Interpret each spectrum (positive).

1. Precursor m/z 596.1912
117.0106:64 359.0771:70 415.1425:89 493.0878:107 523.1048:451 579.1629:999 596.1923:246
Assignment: Assigned ions: 579.1629 C27H24FN6O8+, 523.1048 C23H16FN6O8+. The ion is best explained as C27H27FN7O8+. Observed at 1.5 min.

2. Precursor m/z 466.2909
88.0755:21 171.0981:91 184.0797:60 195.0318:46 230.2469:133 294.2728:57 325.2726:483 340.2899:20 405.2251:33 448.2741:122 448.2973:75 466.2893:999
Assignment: Main product ions: 325.2726 C20H37O3+, 230.2469 C14H32NO+, 88.0755 C4H10NO+. [M+H]+ of LPE 17:1, C22H44NO7P (rule-based lipid annotation). Observed at 1.6 min.

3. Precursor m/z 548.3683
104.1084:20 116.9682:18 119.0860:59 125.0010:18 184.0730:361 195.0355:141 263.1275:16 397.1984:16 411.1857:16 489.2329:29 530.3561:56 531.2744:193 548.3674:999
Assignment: Peaks explained: 263.1275 C15H19O4+, 184.0730 C5H15NO4P+, 125.0010 C2H6O4P+, 119.0860 C9H11+. Lipid: LPC 20:2 (C28H54NO7P, [M+H]+). Observed at 2.0 min.

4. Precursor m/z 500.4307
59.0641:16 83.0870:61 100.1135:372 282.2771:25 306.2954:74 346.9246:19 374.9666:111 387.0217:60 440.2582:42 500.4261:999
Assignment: Unassigned. Observed at 2.1 min.

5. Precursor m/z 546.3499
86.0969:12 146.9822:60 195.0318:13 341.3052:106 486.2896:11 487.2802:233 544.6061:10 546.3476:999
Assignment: [M+Na]+ of C26H54NO7P. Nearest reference: LPC 18:0; the fit is partial. Observed at 2.3 min.

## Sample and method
Sample origin: Mus musculus
Material: sciatic nerve
Method: QTOF positive mode
Genotype: db/+ heterozygote
Treatment: high-fat diet (54% kcal lard)
Strain: BL6 (C57BL/6J)
Time: 36 weeks of age
Project: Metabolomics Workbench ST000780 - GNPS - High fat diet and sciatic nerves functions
Keywords: Metabolomics Workbench, ST000780, MS analysis
Repository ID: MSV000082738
